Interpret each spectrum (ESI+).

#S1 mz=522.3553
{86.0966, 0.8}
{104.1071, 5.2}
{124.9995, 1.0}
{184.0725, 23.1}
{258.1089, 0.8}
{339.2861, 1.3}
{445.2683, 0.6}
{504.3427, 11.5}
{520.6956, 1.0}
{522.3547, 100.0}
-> Lipid: LPC 18:1 (C26H52NO7P, [M+H]+). Elutes at 1.9 min.
Peaks: 522.3547 C26H53NO7P+ precursor | 504.3427 C26H51NO6P+ (H2O lost) | 184.0725 C5H15NO4P+ | 124.9995 C2H6O4P+ | 104.1071 C5H14NO+

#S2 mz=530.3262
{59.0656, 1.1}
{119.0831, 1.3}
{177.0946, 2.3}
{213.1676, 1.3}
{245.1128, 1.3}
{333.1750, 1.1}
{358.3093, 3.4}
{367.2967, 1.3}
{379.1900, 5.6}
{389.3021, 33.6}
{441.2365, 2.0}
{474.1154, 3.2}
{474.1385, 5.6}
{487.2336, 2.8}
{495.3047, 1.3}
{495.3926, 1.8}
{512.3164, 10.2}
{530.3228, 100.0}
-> lysophosphatidylethanolamine; LPE 22:4; C27H48NO7P; [M+H]+. Elutes at 1.9 min.
Peaks: 530.3228 C27H49NO7P+ precursor | 367.2967 C19H44O4P+ (C8H5NO3 lost) | 358.3093 C24H40NO+ (C3H9O6P lost)

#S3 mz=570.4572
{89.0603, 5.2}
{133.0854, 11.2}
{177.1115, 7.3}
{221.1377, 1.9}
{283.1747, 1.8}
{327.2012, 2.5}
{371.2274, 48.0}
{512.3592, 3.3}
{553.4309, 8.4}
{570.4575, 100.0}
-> Ion C29H64NO9+, likely [M+NH4]+ of C29H60O9; structure open. Estimated probability 0.96. Elutes at 1.9 min.
Peaks: 570.4575 C29H64NO9+ precursor | 553.4309 C29H61O9+ (NH3 lost) | 371.2274 C16H35O9+ (C13H29N lost) | 327.2012 C14H31O8+ | 177.1115 C8H17O4+ | 133.0854 C6H13O3+ | 89.0603 C4H9O2+
Candidates for C29H60O9 [M+NH4]+, with the chance of each: CCCCCCCCCCCC(C)OCCOCCOCCOCCOCCOCCOCCOCCO, p=23% | CCCCCCCCCCCCCOCCOCCOCCOCCOCCOCCOCCOCCO, p=6% | CCCCCCC(CCCCCC)OCCOCCOCCOCCOCCOCCOCCOCCO (in silico), p=3% | none of these, p=68%

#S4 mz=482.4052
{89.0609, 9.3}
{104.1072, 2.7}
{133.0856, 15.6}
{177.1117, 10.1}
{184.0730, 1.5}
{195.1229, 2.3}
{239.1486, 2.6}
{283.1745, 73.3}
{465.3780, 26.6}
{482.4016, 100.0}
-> Ion C25H56NO7+, likely [M+NH4]+ of C25H52O7; structure open. Estimated probability 0.94. Elutes at 2.0 min.
Peaks: 482.4016 C25H56NO7+ precursor | 465.3780 C25H53O7+ (NH3 lost) | 283.1745 C12H27O7+ (C13H29N lost)
Candidates for C25H52O7 [M+NH4]+, with the chance of each: CCCCCCCCCCCCCOCCOCCOCCOCCOCCOCCO, p=22% | CCCCCCCCCCCC(C)OCCOCCOCCOCCOCCOCCO (in silico), p=10% | none of these, p=68%

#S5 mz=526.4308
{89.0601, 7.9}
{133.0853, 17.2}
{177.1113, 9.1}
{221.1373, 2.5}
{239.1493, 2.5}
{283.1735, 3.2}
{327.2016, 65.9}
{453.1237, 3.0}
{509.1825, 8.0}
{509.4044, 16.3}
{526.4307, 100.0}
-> Ion C27H60NO8+, likely [M+NH4]+ of C27H56O8; structure open. Likely class: Organooxygen compounds. Estimated probability 0.92. Elutes at 2.0 min.
Peaks: 526.4307 C27H60NO8+ precursor | 509.4044 C27H57O8+ (NH3 lost) | 327.2016 C14H31O8+ (C13H29N lost) | 283.1735 C12H27O7+

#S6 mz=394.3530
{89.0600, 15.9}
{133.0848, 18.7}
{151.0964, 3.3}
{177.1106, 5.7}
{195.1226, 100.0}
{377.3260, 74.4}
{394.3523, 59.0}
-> Ion C21H48NO5+, likely [M+NH4]+ of C21H44O5; structure open. Likely class: Organooxygen compounds. Estimated probability 0.95. Elutes at 2.2 min.
Peaks: 394.3523 C21H48NO5+ precursor | 377.3260 C21H45O5+ (NH3 lost) | 195.1226 C8H19O5+ (C13H29N lost)
Candidates for C21H44O5 [M+NH4]+, with the chance of each: 2-[2-[2-(2-tridecoxyethoxy)ethoxy]ethoxy]ethanol, CCCCCCCCCCCCCOCCOCCOCCOCCO, p=26% | 2-[2-[2-[2-(11-methyldodecoxy)ethoxy]ethoxy]ethoxy]ethanol, CC(C)CCCCCCCCCCOCCOCCOCCOCCO, p=3% | none of these, p=71%

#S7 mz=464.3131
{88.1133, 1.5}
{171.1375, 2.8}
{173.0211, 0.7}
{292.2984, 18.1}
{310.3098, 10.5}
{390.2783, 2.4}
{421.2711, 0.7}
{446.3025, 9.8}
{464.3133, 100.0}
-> Lipid LPE O-18:2 (C23H46NO6P, [M+H]+); chains and positions are not fixed. Estimated probability 0.95. Elutes at 2.2 min.
Peaks: 464.3133 C23H47NO6P+ precursor | 446.3025 C23H45NO5P+ (H2O lost) | 390.2783 C20H41NO4P+ (C3H6O2 lost) | 310.3098 C20H40NO+ (C3H7O5P lost) | 292.2984 C20H38N+ (C3H9O6P lost) | 171.1375 C10H19O2+

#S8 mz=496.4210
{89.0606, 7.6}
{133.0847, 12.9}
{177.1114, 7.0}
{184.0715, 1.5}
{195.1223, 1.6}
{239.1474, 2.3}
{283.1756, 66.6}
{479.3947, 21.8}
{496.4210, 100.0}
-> Ion C26H58NO7+, likely [M+NH4]+ of C26H54O7; structure open. Likely class: Organooxygen compounds. Estimated probability 0.99. Elutes at 2.4 min.
Peaks: 496.4210 C26H58NO7+ precursor | 479.3947 C26H55O7+ (NH3 lost) | 283.1756 C12H27O7+
Candidates for C26H54O7 [M+NH4]+, with the chance of each: 3,6,9,12,15,18-Hexaoxadotriacontan-1-ol, CCCCCCCCCCCCCCOCCOCCOCCOCCOCCOCCO, p=30% | CCCCCCCCCCCCC(C)OCCOCCOCCOCCOCCOCCO (in silico), p=7% | none of these, p=63%

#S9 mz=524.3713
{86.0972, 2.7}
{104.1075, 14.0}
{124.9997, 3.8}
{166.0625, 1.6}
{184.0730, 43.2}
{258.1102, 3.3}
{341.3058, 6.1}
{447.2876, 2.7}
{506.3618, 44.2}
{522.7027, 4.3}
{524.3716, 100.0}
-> [M+H]+ of LPC 18:0, C26H54NO7P (rule-based lipid annotation). Elutes at 2.4 min.
Peaks: 524.3716 C26H55NO7P+ precursor | 506.3618 C26H53NO6P+ (H2O lost) | 447.2876 C23H44O6P+ (C3H11NO lost) | 341.3058 C21H41O3+ (C5H14NO4P lost) | 258.1102 C8H21NO6P+ | 184.0730 C5H15NO4P+ | 124.9997 C2H6O4P+ | 104.1075 C5H14NO+ | 86.0972 C5H12N+

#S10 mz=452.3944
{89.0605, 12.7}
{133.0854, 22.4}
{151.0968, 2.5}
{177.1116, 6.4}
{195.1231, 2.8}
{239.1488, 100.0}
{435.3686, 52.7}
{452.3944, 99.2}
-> Ion C24H54NO6+, likely [M+NH4]+ of C24H50O6; structure open. Estimated probability 0.98. Elutes at 2.6 min.
Peaks: 452.3944 C24H54NO6+ precursor | 435.3686 C24H51O6+ (NH3 lost) | 239.1488 C10H23O6+
Candidates for C24H50O6 [M+NH4]+, with the chance of each: CCCCCCCCCCCCCCOCCOCCOCCOCCOCCO, p=43% | CCCCCCCCCCCCC(C)OCCOCCOCCOCCOCCO (in silico), p=5% | none of these, p=52%

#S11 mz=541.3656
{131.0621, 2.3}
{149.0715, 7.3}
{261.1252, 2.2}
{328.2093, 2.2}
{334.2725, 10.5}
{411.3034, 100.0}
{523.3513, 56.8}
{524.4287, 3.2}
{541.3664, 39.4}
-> Ion C29H53N2O5S+, likely [M+H]+ of C29H52N2O5S; structure open. Estimated probability 0.93. Elutes at 2.6 min.
Peaks: 541.3664 C29H53N2O5S+ precursor | 411.3034 C23H43N2O2S+ (C6H10O3 lost) | 334.2725 C21H36NO2+ | 149.0715 C8H9N2O+
Candidates for C29H52N2O5S [M+H]+, with the chance of each: CCCCCC=CCC=CCCCCCCCC(=O)SCCNC(=O)CCNC(=O)C(O)C(C)(C)CO (in silico), p=20% | none of these, p=80%

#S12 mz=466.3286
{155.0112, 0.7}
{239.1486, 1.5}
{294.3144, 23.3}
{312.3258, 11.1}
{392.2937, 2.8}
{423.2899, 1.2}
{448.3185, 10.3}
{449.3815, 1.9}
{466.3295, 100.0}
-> Ion C23H49NO6P+, likely [M+H]+ of C23H48NO6P; structure open. Estimated probability 0.98. Elutes at 2.9 min.
Peaks: 466.3295 C23H49NO6P+ precursor | 448.3185 C23H47NO5P+ (H2O lost) | 392.2937 C20H43NO4P+ (C3H6O2 lost) | 312.3258 C20H42NO+ (C3H7O5P lost) | 294.3144 C20H40N+ (C3H9O6P lost)

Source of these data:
Sample origin: Mus musculus
Genotype: mdx/mTR mutant
Method: positive mode
Material: tibialis anterior skeletal muscle
Health: muscular dystrophy model
Data set: Metabolomics Workbench ST000753 - GNPS - Comparison of the metabolome and lipidome of wild type and mdx/mTR mice
Tags: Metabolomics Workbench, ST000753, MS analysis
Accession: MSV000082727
